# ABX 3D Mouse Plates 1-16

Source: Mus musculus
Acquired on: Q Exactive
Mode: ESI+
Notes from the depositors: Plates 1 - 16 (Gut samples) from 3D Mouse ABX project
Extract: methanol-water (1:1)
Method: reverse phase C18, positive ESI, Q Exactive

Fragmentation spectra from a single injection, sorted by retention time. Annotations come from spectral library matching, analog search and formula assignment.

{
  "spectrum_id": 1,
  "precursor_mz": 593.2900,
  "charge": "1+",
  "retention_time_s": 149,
  "ms2": [[70.066, 999, "C4H8N+"], [72.081, 353, "C4H10N+"], [84.045, 396, "C4H6NO+"], [84.081, 218, "C5H10N+"], [86.097, 920, "C5H12N+"], [87.056, 81, "C3H7N2O+"], [89.071, 75, "C3H9N2O+"], [101.071, 577, "C4H9N2O+"], [102.055, 93, "C4H8NO2+"], [110.072, 318, "C5H8N3+"], [120.081, 345, "C8H10N+"], [129.102, 238], [143.118, 80, "C7H15N2O+"], [157.134, 121, "C8H17N2O+"], [166.087, 232, "C9H12NO2+"], [171.113, 71, "C8H15N2O2+"], [173.129, 73, "C8H17N2O2+"], [185.128, 112, "C9H17N2O2+"], [200.104, 86, "C8H14N3O3+"], [244.093, 122, "C9H14N3O5+"], [279.134, 101, "C14H19N2O4+"], [313.188, 68, "C14H25N4O4+"]]
}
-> Likely formula C27H40N6O9 ([M+H]+, ion C27H41N6O9+). Class: Polypeptides.
Chance of each structure for C27H40N6O9 [M+H]+: CC(C)CC(N)C(=O)NC(C)C(=O)NC(CCC(N)=O)C(=O)NC(CC(=O)O)C(=O)NC(Cc1ccccc1)C(=O)O (in silico) 0.15 | other 0.85

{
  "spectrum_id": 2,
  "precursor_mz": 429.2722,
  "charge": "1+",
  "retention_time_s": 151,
  "ms2": [[70.066, 981, "C4H8N+"], [71.069, 26], [72.081, 216, "C4H10N+"], [74.060, 39], [84.045, 62, "C4H6NO+"], [84.081, 130, "C5H10N+"], [86.097, 486, "C5H12N+"], [101.071, 49, "C4H9N2O+"], [102.055, 44, "C4H8NO2+"], [110.071, 61, "C5H8N3+"], [120.081, 40, "C8H10N+"], [129.103, 150], [130.086, 21], [136.076, 22], [143.118, 26], [157.134, 48, "C8H17N2O+"], [173.129, 233, "C8H17N2O2+"], [183.149, 44, "C10H19N2O+"], [201.124, 65, "C9H17N2O3+"], [215.139, 64, "C10H19N2O3+"], [229.155, 999, "C11H21N2O3+"], [230.159, 54]]
}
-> Likely formula C20H36N4O6 ([M+H]+, ion C20H37N4O6+).
Chance of each structure for C20H36N4O6 [M+H]+: CCC(C)C(NC(=O)C1CCCN1C(=O)C(NC(=O)C(N)C(C)O)C(C)C)C(=O)O (in silico) 0.09 | CC(C)CC(NC(=O)C1CCCN1C(=O)C(NC(=O)C(N)C(C)O)C(C)C)C(=O)O (in silico) 0.03 | other 0.88

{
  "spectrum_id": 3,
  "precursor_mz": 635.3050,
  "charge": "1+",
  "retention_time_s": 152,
  "ms2": [[56.050, 38], [70.066, 999, "C4H8N+"], [72.081, 201, "C4H10N+"], [74.060, 37], [84.045, 147, "C4H6NO+"], [84.081, 159, "C5H10N+"], [86.097, 533, "C5H12N+"], [101.071, 89, "C4H9N2O+"], [102.055, 93, "C4H8NO2+"], [104.053, 119], [110.071, 161, "C5H8N3+"], [120.081, 432, "C8H10N+"], [129.103, 179], [130.050, 58, "C5H8NO3+"], [133.061, 68, "C4H9N2O3+"], [143.118, 64, "C7H15N2O+"], [159.092, 94, "C10H11N2+"], [215.140, 965, "C10H19N2O3+"], [215.161, 32], [216.143, 38], [249.124, 126, "C13H17N2O3+"], [277.118, 126, "C14H17N2O4+"]]
}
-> Composition C29H43N6O10+; not identified further.

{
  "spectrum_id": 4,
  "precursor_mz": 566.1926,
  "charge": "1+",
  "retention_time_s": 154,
  "ms2": [[70.066, 975, "C4H8N+"], [72.081, 317, "C4H10N+"], [84.045, 186, "C4H6NO+"], [84.081, 253, "C5H10N+"], [86.097, 934, "C5H12N+"], [102.055, 139, "C4H8NO2+"], [104.053, 121, "C4H10NS+"], [110.072, 287, "C5H8N3+"], [120.081, 218, "C8H10N+"], [129.103, 259], [130.065, 556, "C9H8N+"], [132.081, 183, "C9H10N+"], [136.076, 235, "C8H10NO+"], [150.059, 179, "C5H12NO2S+"], [159.092, 999, "C10H11N2+"], [170.060, 352], [190.068, 128, "C11H12NS+"], [201.124, 114, "C9H17N2O3+"], [202.087, 142, "C12H12NO2+"], [217.082, 144, "C8H13N2O5+"], [285.087, 345], [302.116, 129]]
}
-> Likely formula C24H31N5O9S ([M+H]+, ion C24H32N5O9S+). Class: Polypeptides.
Chance of each structure for C24H31N5O9S [M+H]+: CSCCC(NC(=O)C(CC(=O)O)NC(=O)C(CC(=O)O)NC(=O)C(N)Cc1c[nH]c2ccccc12)C(=O)O (in silico) 0.22 | other 0.78

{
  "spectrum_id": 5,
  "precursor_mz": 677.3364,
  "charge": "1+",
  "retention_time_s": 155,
  "ms2": [[70.066, 224, "C4H8N+"], [72.081, 423, "C4H10N+"], [74.060, 185, "C3H8NO+"], [84.045, 82, "C4H6NO+"], [86.097, 270, "C5H12N+"], [101.071, 67, "C4H9N2O+"], [102.055, 75, "C4H8NO2+"], [132.102, 79, "C6H14NO2+"], [140.071, 134, "C7H10NO2+"], [168.066, 115, "C8H10NO3+"], [171.077, 80, "C7H11N2O3+"], [173.129, 103, "C8H17N2O2+"], [183.113, 72, "C9H15N2O2+"], [185.093, 106, "C8H13N2O3+"], [189.087, 94, "C7H13N2O4+"], [201.124, 248, "C9H17N2O3+"], [203.103, 598, "C8H15N2O4+"], [217.083, 241, "C8H13N2O5+"], [231.098, 999, "C9H15N2O5+"], [247.130, 124], [330.167, 147, "C14H24N3O6+"], [348.178, 91, "C14H26N3O7+"]]
}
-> Likely formula C28H48N6O13 ([M+H]+, ion C28H49N6O13+).
Chance of each structure for C28H48N6O13 [M+H]+: CC(C)CC(NC(=O)C(CC(=O)O)NC(=O)C(NC(=O)C(NC(=O)C(CCC(=O)O)NC(=O)C(N)C(C)O)C(C)C)C(C)O)C(=O)O (in silico) 0.14 | other 0.86

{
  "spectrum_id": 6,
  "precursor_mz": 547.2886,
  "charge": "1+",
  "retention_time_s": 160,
  "ms2": [[70.066, 999, "C4H8N+"], [72.081, 221, "C4H10N+"], [84.045, 96, "C4H6NO+"], [84.081, 91, "C5H10N+"], [86.097, 458, "C5H12N+"], [110.072, 77, "C5H8N3+"], [120.081, 181, "C8H10N+"], [129.102, 141], [130.050, 69, "C5H8NO3+"], [157.134, 98, "C8H17N2O+"], [169.134, 552, "C9H17N2O+"], [173.129, 87, "C8H17N2O2+"], [175.108, 71, "C7H15N2O3+"], [185.129, 79, "C9H17N2O2+"], [186.092, 79, "C12H12NO+"], [197.129, 347, "C10H17N2O2+"], [201.124, 74, "C9H17N2O3+"], [230.129, 238, "C13H16N3O+"], [231.113, 165, "C13H15N2O2+"], [248.140, 119, "C13H18N3O2+"], [258.125, 89, "C14H16N3O2+"], [272.161, 520, "C12H22N3O4+"]]
}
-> Likely formula C26H38N6O7 ([M+H]+, ion C26H39N6O7+).
Chance of each structure for C26H38N6O7 [M+H]+: CC(C)C(NC(=O)C1CCCN1C(=O)C(Cc1ccccc1)NC(=O)C(N)CCC(N)=O)C(=O)NCC(=O)O (in silico) 0.22 | other 0.78

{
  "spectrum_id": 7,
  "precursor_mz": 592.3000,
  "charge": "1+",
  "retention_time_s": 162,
  "ms2": [[70.066, 599, "C4H8N+"], [72.081, 283, "C4H10N+"], [84.045, 132, "C4H6NO+"], [84.081, 163, "C5H10N+"], [86.097, 999, "C5H12N+"], [87.056, 61, "C3H7N2O+"], [101.071, 68, "C4H9N2O+"], [102.055, 90, "C4H8NO2+"], [104.053, 71, "C4H10NS+"], [110.072, 168, "C5H8N3+"], [120.081, 90, "C8H10N+"], [126.055, 59, "C6H8NO2+"], [129.103, 182], [136.076, 82, "C8H10NO+"], [150.058, 92, "C5H12NO2S+"], [187.108, 93, "C8H15N2O3+"], [189.087, 154, "C7H13N2O4+"], [199.181, 208, "C11H23N2O+"], [201.124, 82, "C9H17N2O3+"], [217.083, 214, "C8H13N2O5+"], [227.176, 113, "C12H23N2O2+"], [261.091, 55]]
}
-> Likely formula C25H45N5O9S ([M+H]+, ion C25H46N5O9S+).

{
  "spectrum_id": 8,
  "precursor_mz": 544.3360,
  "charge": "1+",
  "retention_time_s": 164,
  "ms2": [[70.066, 218, "C4H8N+"], [72.081, 128, "C4H10N+"], [84.045, 71, "C4H6NO+"], [84.081, 61, "C5H10N+"], [86.097, 999, "C5H12N+"], [87.100, 31], [102.055, 83, "C4H8NO2+"], [110.072, 43, "C5H8N3+"], [118.087, 51, "C5H12NO2+"], [129.103, 79], [133.061, 29], [143.118, 32], [155.082, 59, "C7H11N2O2+"], [173.093, 204, "C7H13N2O3+"], [183.113, 67, "C9H15N2O2+"], [185.129, 31], [199.181, 400, "C11H23N2O+"], [201.087, 308, "C8H13N2O4+"], [227.176, 243, "C12H23N2O2+"], [229.119, 125, "C10H17N2O4+"], [298.213, 67, "C15H28N3O3+"], [318.166, 51, "C13H24N3O6+"]]
}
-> Likely formula C25H45N5O8 ([M+H]+, ion C25H46N5O8+).

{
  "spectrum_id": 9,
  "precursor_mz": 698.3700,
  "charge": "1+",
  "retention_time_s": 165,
  "ms2": [[70.066, 999, "C4H8N+"], [72.081, 181, "C4H10N+"], [84.045, 72, "C4H6NO+"], [84.081, 109, "C5H10N+"], [86.097, 240, "C5H12N+"], [87.056, 89, "C3H7N2O+"], [101.071, 64, "C4H9N2O+"], [102.055, 62, "C4H8NO2+"], [110.072, 91, "C5H8N3+"], [120.081, 52, "C8H10N+"], [126.055, 30], [127.087, 527, "C6H11N2O+"], [129.066, 29], [129.102, 127], [136.076, 51, "C8H10NO+"], [155.082, 505, "C7H11N2O2+"], [169.134, 253, "C9H17N2O+"], [197.130, 123, "C10H17N2O2+"], [252.135, 203, "C12H18N3O3+"], [272.162, 62, "C13H18N7+"], [323.208, 82], [351.205, 68]]
}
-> Composition C31H52N7O11+; not identified further. Class: Polypeptides.

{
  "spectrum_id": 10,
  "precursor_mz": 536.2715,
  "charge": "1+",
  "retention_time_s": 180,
  "ms2": [[70.066, 749, "C4H8N+"], [72.081, 368, "C4H10N+"], [74.060, 79, "C3H8NO+"], [84.045, 453, "C4H6NO+"], [84.081, 209, "C5H10N+"], [86.097, 999, "C5H12N+"], [101.071, 473, "C4H9N2O+"], [102.055, 172, "C4H8NO2+"], [110.071, 229, "C5H8N3+"], [120.081, 535, "C8H10N+"], [129.066, 80, "C5H9N2O2+"], [129.102, 217], [136.076, 118, "C8H10NO+"], [166.087, 160, "C9H12NO2+"], [197.129, 209, "C10H17N2O2+"], [215.139, 188, "C10H19N2O3+"], [225.124, 98, "C11H17N2O3+"], [231.114, 104, "C13H15N2O2+"], [276.134, 229, "C14H18N3O3+"], [277.118, 199], [294.147, 68], [353.181, 78]]
}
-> Likely formula C25H37N5O8 ([M+H]+, ion C25H38N5O8+).
Chance of each structure for C25H37N5O8 [M+H]+: CC(C)CC(NC(=O)C(N)CCC(=O)O)C(=O)NC(CCC(N)=O)C(=O)NC(Cc1ccccc1)C(=O)O (in silico) 0.15 | other 0.85

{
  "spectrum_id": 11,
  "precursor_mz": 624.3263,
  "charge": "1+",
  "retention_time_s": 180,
  "ms2": [[70.066, 301, "C4H8N+"], [72.081, 145, "C4H10N+"], [74.060, 68, "C3H8NO+"], [84.045, 71, "C4H6NO+"], [84.081, 96, "C5H10N+"], [86.097, 999, "C5H12N+"], [110.071, 77, "C5H8N3+"], [120.081, 84, "C8H10N+"], [129.102, 84], [136.076, 499, "C8H10NO+"], [142.123, 83, "C8H16NO+"], [187.145, 108, "C9H19N2O2+"], [197.129, 144, "C10H17N2O2+"], [201.124, 59, "C9H17N2O3+"], [215.140, 94, "C10H19N2O3+"], [217.082, 52, "C8H13N2O5+"], [251.103, 347, "C12H15N2O4+"], [279.098, 107, "C13H15N2O5+"], [295.166, 96, "C15H23N2O4+"], [312.156, 143, "C14H22N3O5+"], [330.166, 159, "C14H24N3O6+"], [465.236, 56, "C22H33N4O7+"]]
}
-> Likely formula C29H45N5O10 ([M+H]+, ion C29H46N5O10+). Class: Polypeptides.

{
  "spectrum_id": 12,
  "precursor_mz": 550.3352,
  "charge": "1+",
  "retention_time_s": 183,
  "ms2": [[70.066, 391, "C4H8N+"], [72.081, 240, "C4H10N+"], [84.045, 52, "C4H6NO+"], [84.081, 98, "C5H10N+"], [86.097, 455, "C5H12N+"], [102.055, 57, "C4H8NO2+"], [110.071, 354, "C5H8N3+"], [120.081, 125, "C8H10N+"], [129.102, 97], [162.103, 89, "C9H12N3+"], [166.061, 251, "C7H8N3O2+"], [177.103, 68, "C10H13N2O+"], [181.109, 63, "C8H13N4O+"], [201.123, 44, "C9H17N2O3+"], [207.125, 86, "C10H15N4O+"], [209.104, 144, "C9H13N4O2+"], [235.119, 999, "C11H15N4O2+"], [236.122, 56], [304.177, 45], [306.156, 143, "C14H20N5O3+"], [419.241, 66, "C20H31N6O4+"], [550.336, 64, "precursor"]]
}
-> Likely formula C26H43N7O6 ([M+H]+, ion C26H44N7O6+). Class: Polypeptides.

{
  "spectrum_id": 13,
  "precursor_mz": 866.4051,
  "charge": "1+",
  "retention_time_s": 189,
  "ms2": [[70.066, 508, "C4H8N+"], [72.081, 125, "C4H10N+"], [74.061, 73, "C3H8NO+"], [84.045, 44, "C4H6NO+"], [84.081, 280, "C5H10N+"], [86.097, 443, "C5H12N+"], [87.056, 45, "C3H7N2O+"], [110.072, 118, "C5H8N3+"], [120.081, 999, "C8H10N+"], [129.102, 259], [130.087, 70, "C6H12NO2+"], [136.076, 57, "C8H10NO+"], [147.113, 134, "C6H15N2O2+"], [159.092, 489, "C10H11N2+"], [187.146, 51], [235.107, 53, "C12H15N2O3+"], [261.123, 50], [263.102, 190, "C13H15N2O4+"], [288.173, 49], [320.126, 65], [333.195, 49], [638.509, 43]]
}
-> Likely formula C41H55N9O12 ([M+H]+, ion C41H56N9O12+). Class: Polypeptides.
Chance of each structure for C41H55N9O12 [M+H]+: CC(=O)NC(C)C(=O)NC(Cc1ccccc1)C(=O)NC(CC(=O)O)C(=O)NCC(=O)NC(C(=O)NC(Cc1c[nH]c2ccccc12)C(=O)NC(CCCCN)C(=O)O)C(C)O (in silico) 0.12 | other 0.88

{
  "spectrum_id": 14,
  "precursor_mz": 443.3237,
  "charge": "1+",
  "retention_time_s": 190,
  "ms2": [[70.066, 405, "C4H8N+"], [72.081, 587, "C4H10N+"], [74.060, 33], [84.045, 80, "C4H6NO+"], [84.081, 119, "C5H10N+"], [86.097, 999, "C5H12N+"], [87.100, 49], [102.055, 63, "C4H8NO2+"], [110.071, 80, "C5H8N3+"], [116.071, 40], [120.081, 238, "C8H10N+"], [129.102, 102], [136.076, 131, "C8H10NO+"], [143.118, 37], [171.150, 61, "C9H19N2O+"], [185.165, 308, "C10H21N2O+"], [199.145, 48, "C10H19N2O2+"], [201.124, 32], [213.160, 248, "C11H21N2O2+"], [231.171, 174, "C11H23N2O3+"], [249.124, 42], [249.161, 37]]
}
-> Likely formula C22H42N4O5 ([M+H]+, ion C22H43N4O5+).

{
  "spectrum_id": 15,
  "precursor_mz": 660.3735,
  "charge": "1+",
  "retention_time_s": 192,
  "ms2": [[70.066, 764, "C4H8N+"], [72.081, 271, "C4H10N+"], [84.045, 66, "C4H6NO+"], [84.081, 53, "C5H10N+"], [86.097, 999, "C5H12N+"], [101.071, 45, "C4H9N2O+"], [120.081, 150, "C8H10N+"], [129.103, 61], [131.118, 288, "C6H15N2O+"], [169.134, 542, "C9H17N2O+"], [175.108, 88, "C7H15N2O3+"], [197.129, 425, "C10H17N2O2+"], [208.097, 80, "C11H14NO3+"], [217.134, 123, "C13H17N2O+"], [225.124, 164, "C11H17N2O3+"], [242.150, 482, "C11H20N3O3+"], [245.129, 113, "C14H17N2O2+"], [272.161, 695, "C12H22N3O4+"], [273.163, 42], [344.198, 45, "C19H26N3O3+"], [389.219, 79], [419.230, 214, "C21H31N4O5+"]]
}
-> Likely formula C32H49N7O8 ([M+H]+, ion C32H50N7O8+).
Chance of each structure for C32H49N7O8 [M+H]+: CC(C)CC(N)C(=O)NC(CCC(N)=O)C(=O)NC(Cc1ccccc1)C(=O)N1CCCC1C(=O)NC(C(=O)NCC(=O)O)C(C)C (in silico) 0.15 | other 0.85

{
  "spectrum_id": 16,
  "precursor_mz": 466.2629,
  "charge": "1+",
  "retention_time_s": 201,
  "ms2": [[70.066, 126], [72.081, 70], [86.097, 229], [109.101, 71, "C8H13+"], [119.086, 66, "C9H11+"], [120.081, 63], [121.101, 74, "C9H13+"], [126.022, 999, "C2H8NO3S+"], [145.102, 71, "C11H13+"], [147.117, 95, "C11H15+"], [159.117, 130, "C12H15+"], [161.133, 115, "C12H17+"], [199.148, 76, "C15H19+"], [215.144, 91], [281.227, 180], [295.242, 84, "C22H31+"], [299.237, 68], [305.227, 146, "C23H29+"], [323.237, 246, "C23H31O+"], [341.248, 105, "C23H33O2+"], [448.252, 108, "C25H38NO4S+ loss of H2O"], [466.264, 103, "precursor"]]
}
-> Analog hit: taurohyocholic acid | CC(CCC(=O)NCCS(=O)(=O)O)C1CCC2C3C(O)C(O)C4CC(O)CCC4(C)C3CCC12C | [M+H-2H2O]+ | delta -14.0157 | -CH2. (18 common, 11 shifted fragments) That gives C25H40NO5S+. Treat the relationship as a lead only.

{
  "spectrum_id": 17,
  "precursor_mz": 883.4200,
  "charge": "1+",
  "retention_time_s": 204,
  "ms2": [[70.066, 282, "C4H8N+"], [72.081, 313, "C4H10N+"], [84.045, 30], [84.081, 105, "C5H10N+"], [86.097, 500, "C5H12N+"], [110.072, 34], [120.081, 999, "C8H10N+"], [129.102, 126], [183.150, 32], [184.072, 30], [188.145, 33], [201.124, 77, "C9H17N2O3+"], [202.083, 82, "C7H12N3O4+"], [219.150, 548, "C13H19N2O+"], [230.078, 275], [247.145, 215, "C14H19N2O2+"], [261.160, 30], [287.212, 91, "C18H27N2O+"], [329.146, 115], [343.163, 165], [361.189, 33], [476.214, 122]]
}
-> Likely formula C42H58N8O13 ([M+H]+, ion C42H59N8O13+). Class: Carboxylic acids and derivatives.
Chance of each structure for C42H58N8O13 [M+H]+: CCC(C)C(NC(=O)C(CC(=O)O)NC(=O)C(CC(N)=O)NC(=O)C(NC(=O)C(N)Cc1ccccc1)C(C)C)C(=O)NC(Cc1ccccc1)C(=O)NC(CCC(=O)O)C(=O)O (in silico) 0.11 | other 0.89

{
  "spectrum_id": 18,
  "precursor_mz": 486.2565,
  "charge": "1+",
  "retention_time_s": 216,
  "ms2": [[70.066, 999, "C4H8N+"], [72.081, 157, "C4H10N+"], [84.045, 117, "C4H6NO+"], [84.081, 104, "C5H10N+"], [86.097, 736, "C5H12N+"], [102.055, 122, "C4H8NO2+"], [110.071, 87, "C5H8N3+"], [120.081, 114, "C8H10N+"], [127.087, 108, "C6H11N2O+"], [129.103, 154], [136.076, 46, "C8H10NO+"], [155.082, 474, "C7H11N2O2+"], [187.071, 35], [197.129, 72, "C10H17N2O2+"], [203.140, 65, "C9H19N2O3+"], [215.140, 35], [243.134, 62, "C11H19N2O4+"], [256.130, 89, "C11H18N3O4+"], [284.124, 438, "C12H18N3O5+"], [369.215, 68, "C17H29N4O5+"], [397.210, 136, "C18H29N4O6+ loss of C3H7NO2"], [486.257, 170, "precursor"]]
}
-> Likely formula C21H35N5O8 ([M+H]+, ion C21H36N5O8+). Class: Polypeptides.
Chance of each structure for C21H35N5O8 [M+H]+: CCC(C)C(NC(=O)C(CCC(=O)O)NC(=O)CNC(=O)C1CCCN1)C(=O)NC(C)C(=O)O (in silico) 0.07 | CC(C)CC(NC(=O)C(CCC(=O)O)NC(=O)CNC(=O)C1CCCN1)C(=O)NC(C)C(=O)O (in silico) 0.03 | other 0.90

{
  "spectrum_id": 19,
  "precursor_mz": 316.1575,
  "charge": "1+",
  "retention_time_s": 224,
  "ms2": [[67.055, 142, "C5H7+"], [81.070, 178, "C6H9+"], [86.006, 142, "C3H4NS+"], [91.054, 129, "C7H7+"], [93.070, 224, "C7H9+"], [97.011, 148, "C5H5S+"], [99.027, 141, "C5H7S+"], [122.027, 116, "C3H8NO2S+"], [132.012, 410, "C4H6NO2S+"], [133.102, 228, "C10H13+"], [147.117, 205, "C11H15+"], [149.133, 199, "C11H17+"], [159.117, 127, "C12H15+"], [175.112, 124, "C12H15O+"], [177.128, 173, "C12H17O+"], [194.154, 150, "C12H20NO+"], [209.100, 152, "C12H17OS+"], [212.165, 123, "C12H22NO2+"], [252.143, 114, "C14H22NOS+ loss of CH2O2 + H2O"], [270.153, 261, "C14H24NO2S+ loss of CH2O2"], [298.148, 185, "C15H24NO3S+ loss of H2O"], [316.158, 999, "precursor"]]
}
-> Likely formula C15H25NO4S ([M+H]+, ion C15H26NO4S+). Class: Carboxylic acids and derivatives.
Chance of each structure for C15H25NO4S [M+H]+: O=C(O)CCCCCCC=CCCC1NC(C(=O)O)CS1 (in silico) 0.11 | other 0.89

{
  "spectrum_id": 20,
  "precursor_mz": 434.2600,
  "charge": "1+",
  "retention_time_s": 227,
  "ms2": [[67.055, 190, "C5H7+"], [76.022, 179, "C2H6NS+"], [81.070, 247, "C6H9+"], [83.086, 148, "C6H11+"], [86.006, 155, "C3H4NS+"], [86.097, 270, "C5H12N+"], [93.070, 216, "C7H9+"], [95.086, 247, "C7H11+"], [97.011, 212, "C5H5S+"], [107.086, 253, "C8H11+"], [109.101, 184, "C8H13+"], [121.101, 269, "C9H13+"], [132.012, 229, "C4H6NO2S+"], [133.101, 152, "C10H13+"], [135.117, 165, "C10H15+"], [277.217, 159, "C18H29O2+"], [335.204, 333, "C20H31O2S+ loss of CH9NO4"], [352.231, 643, "C20H34NO2S+ loss of CH6O4"], [370.242, 512, "C20H36NO3S+ loss of CH2O2 + H2O"], [398.236, 507, "C21H36NO4S+ loss of 2 H2O"], [416.248, 999, "C21H38NO5S+ loss of H2O"], [434.258, 879, "precursor"]]
}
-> Likely formula C21H39NO6S ([M+H]+, ion C21H40NO6S+).

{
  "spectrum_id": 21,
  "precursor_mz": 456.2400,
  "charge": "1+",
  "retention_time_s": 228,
  "ms2": [[70.066, 400, "C4H8N+"], [71.086, 218, "C5H11+"], [72.081, 211, "C4H10N+"], [86.097, 799, "C5H12N+"], [99.081, 229, "C6H11O+"], [102.037, 245, "C4H8NS+"], [120.081, 91, "C8H10N+"], [129.103, 67], [131.016, 170, "C5H7O2S+"], [131.086, 61, "C10H11+"], [132.012, 999, "C4H6NO2S+"], [133.102, 55, "C10H13+"], [134.027, 72, "C4H8NO2S+"], [143.119, 53], [148.043, 775, "C5H10NO2S+"], [157.102, 163, "C12H13+"], [175.112, 80, "C12H15O+"], [177.055, 198, "C10H9O3+"], [189.127, 62, "C13H17O+"], [273.186, 95, "C18H25O2+"], [420.224, 86], [438.230, 171, "C21H37NNaO5S+ loss of H2O"]]
}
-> Likely formula C21H39NO6S ([M+Na]+, ion C21H39NNaO6S+). This ion alone may not settle the call.

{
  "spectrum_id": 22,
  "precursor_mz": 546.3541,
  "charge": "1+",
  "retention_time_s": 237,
  "ms2": [[70.066, 112, "C4H8N+"], [72.081, 69, "C4H10N+"], [84.081, 29], [86.097, 238, "C5H12N+"], [95.061, 21, "C5H7N2+"], [110.072, 756, "C5H8N3+"], [120.081, 86, "C8H10N+"], [129.102, 25], [156.077, 999, "C6H10N3O2+"], [157.081, 32], [337.252, 51, "C24H33O+"], [492.322, 94, "C30H42N3O3+ loss of 3 H2O"], [510.334, 73, "C30H44N3O4+ loss of 2 H2O"], [528.347, 62], [546.355, 323, "precursor"]]
}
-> [M+H]+ of His-CA (C30H47N3O6); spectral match. CC(CCC(=O)NC(Cc1c[nH]cn1)C(=O)O)C1CCC2C3C(O)CC4CC(O)CCC4(C)C3CC(O)C12C Could also be His-bMCA (CC(CCC(=O)NC(Cc1c[nH]cn1)C(=O)O)C1CCC2C3C(O)C(O)C4CC(O)CCC4(C)C3CCC12C).

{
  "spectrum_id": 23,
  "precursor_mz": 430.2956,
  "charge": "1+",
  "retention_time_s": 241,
  "ms2": [[72.081, 119, "C4H10N+"], [76.040, 999, "C2H6NO2+"], [85.065, 112, "C5H9O+"], [86.097, 509, "C5H12N+"], [95.086, 126, "C7H11+"], [118.087, 136, "C5H12NO2+"], [121.102, 137, "C9H13+"], [131.086, 107, "C10H11+"], [145.102, 108, "C11H13+"], [147.117, 178, "C11H15+"], [158.082, 70, "C7H12NO3+"], [159.117, 240, "C12H15+"], [161.133, 242, "C12H17+"], [173.133, 170, "C13H17+"], [175.148, 126, "C13H19+"], [199.149, 127, "C15H19+"], [213.164, 168, "C16H21+"], [319.243, 285, "C24H31+"], [337.253, 453, "C24H33O+ loss of C2H7NO3"], [355.264, 150, "C24H35O2+ loss of C2H5NO2"], [412.285, 312, "C26H38NO3+ loss of H2O"], [430.296, 260, "precursor"]]
}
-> Composition C26H40NO4+; not identified further.

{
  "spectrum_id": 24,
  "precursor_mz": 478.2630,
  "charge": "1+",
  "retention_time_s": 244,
  "ms2": [[86.097, 116, "C5H12N+"], [106.050, 72, "C3H8NO3+"], [126.022, 999, "C2H8NO3S+"], [157.102, 104, "C12H13+"], [159.118, 110, "C12H15+"], [171.118, 67, "C13H15+"], [185.133, 85, "C14H17+"], [197.133, 129, "C15H17+"], [199.149, 118, "C15H19+"], [208.064, 380, "C7H14NO4S+"], [209.133, 119, "C16H17+"], [211.149, 84, "C16H19+"], [225.164, 72, "C17H21+"], [227.143, 171, "C16H19O+"], [235.148, 124, "C18H19+"], [253.160, 128, "C18H21O+"], [317.227, 227, "C24H29+"], [335.237, 746, "C24H31O+"], [336.241, 117], [353.249, 215, "C24H33O2+"], [460.254, 208, "C26H38NO4S+ loss of H2O"], [478.263, 369, "precursor"]]
}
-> Composition C26H40NO5S+; not identified further.

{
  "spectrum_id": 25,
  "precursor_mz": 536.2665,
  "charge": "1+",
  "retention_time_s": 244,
  "ms2": [[56.050, 33], [70.066, 189, "C4H8N+"], [72.081, 156, "C4H10N+"], [84.045, 56, "C4H6NO+"], [84.081, 69, "C5H10N+"], [86.097, 468, "C5H12N+"], [110.072, 37], [120.081, 141, "C8H10N+"], [126.022, 42, "C2H8NO3S+"], [129.103, 69], [130.086, 38], [147.114, 37], [148.004, 999, "C2H7NNaO3S+"], [186.088, 43], [295.310, 32], [393.242, 68], [398.059, 39], [411.251, 593, "C24H36NaO4+"], [518.254, 141, "C26H41NNaO6S+ loss of H2O"]]
}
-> Likely formula C26H43NO7S ([M+Na]+, ion C26H43NNaO7S+). Class: Steroids and steroid derivatives.
Chance of each structure for C26H43NO7S [M+Na]+: 7-oxo-taurodeoxycholate, CC(CCC(=O)NCCS(=O)(=O)O)C1CCC2C3C(=O)CC4CC(O)CCC4(C)C3CC(O)C12C 0.10 | other 0.90
